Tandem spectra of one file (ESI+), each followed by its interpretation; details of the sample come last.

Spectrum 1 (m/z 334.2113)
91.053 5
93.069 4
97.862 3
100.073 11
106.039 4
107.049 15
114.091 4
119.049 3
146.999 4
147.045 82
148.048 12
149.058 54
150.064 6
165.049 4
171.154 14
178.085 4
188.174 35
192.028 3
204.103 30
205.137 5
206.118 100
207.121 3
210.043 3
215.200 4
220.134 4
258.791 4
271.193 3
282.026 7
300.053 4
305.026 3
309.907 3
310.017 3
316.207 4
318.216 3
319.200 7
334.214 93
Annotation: Ion C18H28N3O3+, likely [M+H]+ of C18H27N3O3; structure open. Confidence 0.94. Retention time: 1.5 min.
Assigned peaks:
  334.214 = C18H28N3O3+ precursor
  220.134 = C13H18NO2+
  206.118 = C12H16NO2+
  204.103 = C12H14NO2+
  147.045 = C9H7O2+
  107.049 = C7H7O+
  106.039 = C5H4N3+
  93.069 = C7H9+
  91.053 = C7H7+
Chance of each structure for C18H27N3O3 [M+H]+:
  CC(=O)NCCCNCCCCNC(=O)C=Cc1ccc(O)cc1 (in silico), p=0.12
  CC(=O)NCCCCNCCCNC(=O)C=Cc1ccc(O)cc1 (in silico), p=0.07
  not listed, p=0.81

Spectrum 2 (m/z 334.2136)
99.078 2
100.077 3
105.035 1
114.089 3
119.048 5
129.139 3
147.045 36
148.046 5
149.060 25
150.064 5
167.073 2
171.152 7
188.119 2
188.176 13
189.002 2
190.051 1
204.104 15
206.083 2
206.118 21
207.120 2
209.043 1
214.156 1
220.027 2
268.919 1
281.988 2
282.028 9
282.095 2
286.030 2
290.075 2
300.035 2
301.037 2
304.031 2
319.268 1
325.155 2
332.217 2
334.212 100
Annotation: Ion C18H28N3O3+, likely [M+H]+ of C18H27N3O3; structure open. Confidence 0.94. Retention time: 1.6 min.
Assigned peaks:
  334.212 = C18H28N3O3+ precursor
  206.118 = C12H16NO2+
  206.083 = C11H12NO3+
  188.176 = C9H22N3O+
  188.119 = C11H14N3+
  149.060 = C9H9O2+
  147.045 = C9H7O2+
  129.139 = C7H17N2+
  119.048 = C8H7O+
Chance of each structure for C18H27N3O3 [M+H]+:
  CC(=O)NCCCNCCCCNC(=O)C=Cc1ccc(O)cc1 (in silico), p=0.12
  CC(=O)NCCCCNCCCNC(=O)C=Cc1ccc(O)cc1 (in silico), p=0.07
  not listed, p=0.81

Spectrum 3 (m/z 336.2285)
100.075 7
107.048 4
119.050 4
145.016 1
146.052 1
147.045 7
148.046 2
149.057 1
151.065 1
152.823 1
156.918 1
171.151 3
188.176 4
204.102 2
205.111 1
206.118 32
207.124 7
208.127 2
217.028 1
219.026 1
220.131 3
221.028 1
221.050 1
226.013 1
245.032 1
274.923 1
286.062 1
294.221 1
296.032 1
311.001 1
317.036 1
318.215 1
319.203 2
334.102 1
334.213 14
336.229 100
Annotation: Tentative composition C18H30N3O3+. Confidence 0.64. Retention time: 1.4 min.
Assigned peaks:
  336.229 = C18H30N3O3+ precursor
  319.203 = C18H27N2O3+
  206.118 = C12H16NO2+
  204.102 = C12H14NO2+
  188.176 = C9H22N3O+
  147.045 = C9H7O2+
  119.050 = C8H7O+
  107.048 = C7H7O+
  100.075 = C5H10NO+
Chance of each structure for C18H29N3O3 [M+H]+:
  CC(=O)NCCCNCCCCNC(=O)CCc1ccc(O)cc1 (in silico), p=0.08
  CC(=O)NCCCCNCCCNC(=O)CCc1ccc(O)cc1 (in silico), p=0.07
  not listed, p=0.85

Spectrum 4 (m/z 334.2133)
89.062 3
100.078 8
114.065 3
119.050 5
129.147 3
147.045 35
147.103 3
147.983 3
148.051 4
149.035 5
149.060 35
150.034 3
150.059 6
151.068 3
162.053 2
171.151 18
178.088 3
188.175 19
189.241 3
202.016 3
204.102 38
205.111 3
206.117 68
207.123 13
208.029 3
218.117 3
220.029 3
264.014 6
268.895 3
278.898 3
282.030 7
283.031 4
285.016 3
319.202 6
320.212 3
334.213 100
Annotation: Ion C18H28N3O3+, likely [M+H]+ of C18H27N3O3; structure open. Confidence 0.94. Retention time: 1.5 min.
Assigned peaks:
  334.213 = C18H28N3O3+ precursor
  218.117 = C13H16NO2+
  206.117 = C12H16NO2+
  204.102 = C12H14NO2+
  188.175 = C9H22N3O+
  149.060 = C9H9O2+
  149.035 = C7H5N2O2+
  147.103 = C7H15O3+
  147.045 = C9H7O2+
  119.050 = C8H7O+
  114.065 = C4H8N3O+
Chance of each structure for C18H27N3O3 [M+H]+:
  CC(=O)NCCCNCCCCNC(=O)C=Cc1ccc(O)cc1 (in silico), p=0.12
  CC(=O)NCCCCNCCCNC(=O)C=Cc1ccc(O)cc1 (in silico), p=0.07
  not listed, p=0.81

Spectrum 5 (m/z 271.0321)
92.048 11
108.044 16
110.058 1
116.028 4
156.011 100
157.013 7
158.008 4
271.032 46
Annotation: C9H10N4O2S2, seen as [M+H]+. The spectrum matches sulfamethizole, Cc1nnc(NS(=O)(=O)c2ccc(N)cc2)s1 (MSI level 2). Isomers are not excluded. Compound class: Benzenoids > Benzene and substituted derivatives. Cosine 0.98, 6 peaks. Retention time: 2.2 min.
Assigned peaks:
  271.032 = C9H11N4O2S2+ precursor
  158.008 = C6H8NS2+
  156.011 = C6H6NO2S+
  116.028 = C3H6N3S+
  108.044 = C6H6NO+
  92.048 = C6H6N+

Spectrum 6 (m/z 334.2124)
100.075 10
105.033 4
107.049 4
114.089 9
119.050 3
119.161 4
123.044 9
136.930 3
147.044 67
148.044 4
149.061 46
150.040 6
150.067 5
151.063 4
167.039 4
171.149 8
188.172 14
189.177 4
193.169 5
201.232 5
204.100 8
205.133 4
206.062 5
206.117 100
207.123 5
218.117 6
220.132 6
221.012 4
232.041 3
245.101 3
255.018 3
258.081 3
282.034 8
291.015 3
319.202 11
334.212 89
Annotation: Ion C18H28N3O3+, likely [M+H]+ of C18H27N3O3; structure open. Confidence 0.93. Retention time: 1.5 min.
Assigned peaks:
  334.212 = C18H28N3O3+ precursor
  220.132 = C13H18NO2+
  218.117 = C13H16NO2+
  206.117 = C12H16NO2+
  193.169 = C12H21N2+
  171.149 = C9H19N2O+
  147.044 = C9H7O2+
  123.044 = C7H7O2+
  107.049 = C7H7O+
  105.033 = C7H5O+
  100.075 = C5H10NO+
Chance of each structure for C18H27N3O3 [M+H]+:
  CC(=O)NCCCNCCCCNC(=O)C=Cc1ccc(O)cc1 (in silico), p=0.12
  CC(=O)NCCCCNCCCNC(=O)C=Cc1ccc(O)cc1 (in silico), p=0.07
  not listed, p=0.81

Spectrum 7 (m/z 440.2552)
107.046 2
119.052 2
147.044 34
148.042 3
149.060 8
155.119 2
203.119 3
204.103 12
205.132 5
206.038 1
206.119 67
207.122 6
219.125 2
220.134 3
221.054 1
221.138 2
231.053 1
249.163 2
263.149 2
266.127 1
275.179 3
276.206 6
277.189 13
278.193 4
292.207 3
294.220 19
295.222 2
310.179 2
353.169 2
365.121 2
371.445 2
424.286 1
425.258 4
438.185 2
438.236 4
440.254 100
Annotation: Ion C25H34N3O4+, likely [M+H]+ of C25H33N3O4; structure open. Class: Cinnamic acids and derivatives. Confidence 0.94. Retention time: 2.6 min.
Assigned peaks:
  440.254 = C25H34N3O4+ precursor
  292.207 = C21H26N+
  276.206 = C16H26N3O+
  220.134 = C13H18NO2+
  206.119 = C12H16NO2+
  205.132 = C12H17N2O+
  204.103 = C12H14NO2+
  149.060 = C9H9O2+
  147.044 = C9H7O2+
Chance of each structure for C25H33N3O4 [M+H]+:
  NCCCCN(CCCNC(=O)CCc1ccc(O)cc1)C(=O)C=Cc1ccc(O)cc1 (in silico), p=0.13
  O=C(C=Cc1ccc(O)cc1)NCCCCNCCCNC(=O)CCc1ccc(O)cc1 (in silico), p=0.09
  not listed, p=0.78

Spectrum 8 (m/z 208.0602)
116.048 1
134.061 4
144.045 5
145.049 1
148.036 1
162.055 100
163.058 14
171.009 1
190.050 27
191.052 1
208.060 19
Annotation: Ion C10H10NO4+, likely [M+H]+ of C10H9NO4; structure open. Confidence 0.98. Retention time: 1.5 min.
Assigned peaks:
  208.060 = C10H10NO4+ precursor
  190.050 = C10H8NO3+
  162.055 = C9H8NO2+
  144.045 = C9H6NO+
Chance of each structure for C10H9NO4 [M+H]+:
  2-(6-hydroxy-2-oxo-1,3-dihydroindol-3-yl)acetic acid, O=C(O)CC1C(=O)Nc2cc(O)ccc21, p=0.08
  2-(7-hydroxy-2-oxo-1,3-dihydroindol-3-yl)acetic acid, O=C(O)CC1C(=O)Nc2c(O)cccc21, p=0.07
  2-(5-hydroxy-2-oxo-1,3-dihydroindol-3-yl)acetic acid, O=C(O)CC1C(=O)Nc2ccc(O)cc21 (in silico), p=0.05
  not listed, p=0.80

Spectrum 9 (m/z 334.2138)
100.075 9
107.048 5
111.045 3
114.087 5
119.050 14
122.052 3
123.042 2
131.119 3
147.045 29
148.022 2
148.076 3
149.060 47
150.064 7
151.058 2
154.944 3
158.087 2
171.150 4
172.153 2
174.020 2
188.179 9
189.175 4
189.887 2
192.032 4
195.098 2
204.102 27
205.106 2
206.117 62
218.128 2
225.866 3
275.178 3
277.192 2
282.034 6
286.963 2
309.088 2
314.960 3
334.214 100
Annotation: Ion C18H28N3O3+, likely [M+H]+ of C18H27N3O3; structure open. Confidence 0.94. Retention time: 1.5 min.
Assigned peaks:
  334.214 = C18H28N3O3+ precursor
  275.178 = C16H23N2O2+
  206.117 = C12H16NO2+
  204.102 = C12H14NO2+
  171.150 = C9H19N2O+
  149.060 = C9H9O2+
  148.076 = C9H10NO+
  147.045 = C9H7O2+
  131.119 = C6H15N2O+
  119.050 = C8H7O+
  111.045 = C6H7O2+
  107.048 = C7H7O+
  100.075 = C5H10NO+
Chance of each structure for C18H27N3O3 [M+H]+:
  CC(=O)NCCCNCCCCNC(=O)C=Cc1ccc(O)cc1 (in silico), p=0.12
  CC(=O)NCCCCNCCCNC(=O)C=Cc1ccc(O)cc1 (in silico), p=0.07
  not listed, p=0.81

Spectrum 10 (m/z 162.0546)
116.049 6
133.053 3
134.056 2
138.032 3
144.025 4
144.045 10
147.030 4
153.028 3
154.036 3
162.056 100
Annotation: Composition C9H8NO2+; not identified further. Possibly formed in the source. Confidence 1.00. Retention time: 1.5 min.
Assigned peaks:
  162.056 = C9H8NO2+ precursor
  144.045 = C9H6NO+
  116.049 = C8H6N+

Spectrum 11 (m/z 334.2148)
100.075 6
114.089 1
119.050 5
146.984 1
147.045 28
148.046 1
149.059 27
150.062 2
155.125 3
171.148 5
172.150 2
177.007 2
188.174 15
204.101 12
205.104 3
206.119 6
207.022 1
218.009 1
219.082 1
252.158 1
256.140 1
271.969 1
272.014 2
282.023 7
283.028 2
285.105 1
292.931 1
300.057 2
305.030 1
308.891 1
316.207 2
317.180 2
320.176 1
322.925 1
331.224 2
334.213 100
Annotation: Ion C18H28N3O3+, likely [M+H]+ of C18H27N3O3; structure open. Confidence 0.93. Retention time: 1.6 min.
Assigned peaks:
  334.213 = C18H28N3O3+ precursor
  252.158 = C14H22NO3+
  206.119 = C12H16NO2+
  204.101 = C12H14NO2+
  171.148 = C9H19N2O+
  149.059 = C9H9O2+
  147.045 = C9H7O2+
  119.050 = C8H7O+
  100.075 = C5H10NO+
Chance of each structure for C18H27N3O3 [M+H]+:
  CC(=O)NCCCNCCCCNC(=O)C=Cc1ccc(O)cc1 (in silico), p=0.12
  CC(=O)NCCCCNCCCNC(=O)C=Cc1ccc(O)cc1 (in silico), p=0.07
  not listed, p=0.81

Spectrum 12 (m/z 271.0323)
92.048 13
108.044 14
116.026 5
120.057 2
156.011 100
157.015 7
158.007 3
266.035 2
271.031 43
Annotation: Level 2: sulfamethizole | C9H10N4O2S2 | [M+H]+ | Cc1nnc(NS(=O)(=O)c2ccc(N)cc2)s1. (Benzenoids / Benzene and substituted derivatives). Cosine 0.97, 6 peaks. Retention time: 2.2 min.
Assigned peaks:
  271.031 = C9H11N4O2S2+ precursor
  156.011 = C6H6NO2S+
  108.044 = C6H6NO+
  92.048 = C6H6N+

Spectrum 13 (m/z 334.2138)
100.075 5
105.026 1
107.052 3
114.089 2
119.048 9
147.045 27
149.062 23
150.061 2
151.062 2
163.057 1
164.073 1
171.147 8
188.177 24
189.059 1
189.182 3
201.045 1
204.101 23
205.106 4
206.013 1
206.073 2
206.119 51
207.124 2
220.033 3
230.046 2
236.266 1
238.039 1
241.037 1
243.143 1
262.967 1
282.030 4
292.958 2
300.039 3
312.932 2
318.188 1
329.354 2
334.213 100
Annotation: Ion C18H28N3O3+, likely [M+H]+ of C18H27N3O3; structure open. Confidence 0.95. Retention time: 1.5 min.
Assigned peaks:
  334.213 = C18H28N3O3+ precursor
  206.119 = C12H16NO2+
  204.101 = C12H14NO2+
  188.177 = C9H22N3O+
  147.045 = C9H7O2+
  119.048 = C8H7O+
  100.075 = C5H10NO+
Chance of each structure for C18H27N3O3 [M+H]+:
  CC(=O)NCCCNCCCCNC(=O)C=Cc1ccc(O)cc1 (in silico), p=0.12
  CC(=O)NCCCCNCCCNC(=O)C=Cc1ccc(O)cc1 (in silico), p=0.07
  not listed, p=0.81

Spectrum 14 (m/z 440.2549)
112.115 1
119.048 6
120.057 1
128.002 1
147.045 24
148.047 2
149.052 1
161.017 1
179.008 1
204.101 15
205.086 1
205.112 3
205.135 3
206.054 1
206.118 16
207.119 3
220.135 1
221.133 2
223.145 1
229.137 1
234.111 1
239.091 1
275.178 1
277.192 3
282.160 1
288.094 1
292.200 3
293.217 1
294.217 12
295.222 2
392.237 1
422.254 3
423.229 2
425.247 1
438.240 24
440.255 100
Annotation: Ion C25H34N3O4+, likely [M+H]+ of C25H33N3O4; structure open. Confidence 0.91. Retention time: 2.6 min.
Assigned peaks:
  440.255 = C25H34N3O4+ precursor
  423.229 = C25H31N2O4+
  392.237 = C24H30N3O2+
  294.217 = C16H28N3O2+
  292.200 = C16H26N3O2+
  282.160 = C17H20N3O+
  277.192 = C16H25N2O2+
  234.111 = C13H16NO3+
  223.145 = C12H19N2O2+
  221.133 = C17H17+
  220.135 = C13H18NO2+
  206.118 = C12H16NO2+
  205.086 = C12H13O3+
  204.101 = C12H14NO2+
  147.045 = C9H7O2+
  119.048 = C8H7O+

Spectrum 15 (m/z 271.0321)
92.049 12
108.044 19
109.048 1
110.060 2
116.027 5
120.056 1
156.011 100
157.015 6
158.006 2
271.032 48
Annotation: Neutral formula C9H10N4O2S2 ([M+H]+); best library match sulfamethizole, SMILES Cc1nnc(NS(=O)(=O)c2ccc(N)cc2)s1. A positional isomer or stereoisomer could give the same spectrum. Compound class: Benzenoids > Benzene and substituted derivatives. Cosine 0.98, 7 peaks. Retention time: 2.2 min.
Assigned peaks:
  271.032 = C9H11N4O2S2+ precursor
  156.011 = C6H6NO2S+
  116.027 = C3H6N3S+
  108.044 = C6H6NO+
  92.049 = C6H6N+

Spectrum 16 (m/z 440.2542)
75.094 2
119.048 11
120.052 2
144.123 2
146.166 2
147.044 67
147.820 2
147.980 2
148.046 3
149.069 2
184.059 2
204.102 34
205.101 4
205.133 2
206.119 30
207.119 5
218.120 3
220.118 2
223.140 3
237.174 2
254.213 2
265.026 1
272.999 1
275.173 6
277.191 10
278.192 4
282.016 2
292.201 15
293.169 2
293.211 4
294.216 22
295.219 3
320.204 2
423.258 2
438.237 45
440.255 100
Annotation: Ion C25H34N3O4+, likely [M+H]+ of C25H33N3O4; structure open. Confidence 0.94. Retention time: 2.6 min.
Assigned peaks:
  440.255 = C25H34N3O4+ precursor
  294.216 = C16H28N3O2+
  293.211 = C18H29O3+
  292.201 = C16H26N3O2+
  277.191 = C16H25N2O2+
  206.119 = C12H16NO2+
  205.101 = C16H13+
  204.102 = C12H14NO2+
  147.044 = C9H7O2+

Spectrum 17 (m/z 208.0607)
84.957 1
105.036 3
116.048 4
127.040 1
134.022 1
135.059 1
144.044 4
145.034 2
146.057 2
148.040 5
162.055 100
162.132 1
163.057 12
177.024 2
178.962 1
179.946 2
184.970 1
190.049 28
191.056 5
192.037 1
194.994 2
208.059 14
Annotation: Ion C10H10NO4+, likely [M+H]+ of C10H9NO4; structure open. Confidence 0.97. Retention time: 1.5 min.
Assigned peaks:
  208.059 = C10H10NO4+ precursor
  190.049 = C10H8NO3+
  162.055 = C9H8NO2+
  148.040 = C8H6NO2+
Chance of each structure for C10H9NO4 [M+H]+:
  2-(6-hydroxy-2-oxo-1,3-dihydroindol-3-yl)acetic acid, O=C(O)CC1C(=O)Nc2cc(O)ccc21, p=0.08
  2-(7-hydroxy-2-oxo-1,3-dihydroindol-3-yl)acetic acid, O=C(O)CC1C(=O)Nc2c(O)cccc21, p=0.07
  2-(5-hydroxy-2-oxo-1,3-dihydroindol-3-yl)acetic acid, O=C(O)CC1C(=O)Nc2ccc(O)cc21 (in silico), p=0.05
  not listed, p=0.80

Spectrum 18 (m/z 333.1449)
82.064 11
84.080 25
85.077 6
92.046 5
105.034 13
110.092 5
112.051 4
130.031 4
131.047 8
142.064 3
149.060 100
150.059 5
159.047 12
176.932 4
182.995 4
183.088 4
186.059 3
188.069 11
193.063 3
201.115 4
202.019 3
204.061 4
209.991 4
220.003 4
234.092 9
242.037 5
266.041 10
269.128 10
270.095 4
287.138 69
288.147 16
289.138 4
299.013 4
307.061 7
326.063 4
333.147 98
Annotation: Formula C17H20N2O5 ([M+H]+), rings plus double bonds: 9. No structure assigned. Retention time: 2.1 min.
Assigned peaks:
  333.147 = C17H21N2O5+ precursor
  287.138 = C16H19N2O3+
  269.128 = C16H17N2O2+
  234.092 = C16H12NO+
  149.060 = C9H9O2+
  105.034 = C7H5O+
  85.077 = C4H9N2+
  84.080 = C5H10N+
  82.064 = C5H8N+

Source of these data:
Species: Homo sapiens
Instrument: impact
This injection: extract: ethanol-water (9:1); clinical group: healthy; method: C18 reverse phase, ESI positive, Maxis Impact HD; material: feces; time: day 18
Data set: Malawi Legume Study
MassIVE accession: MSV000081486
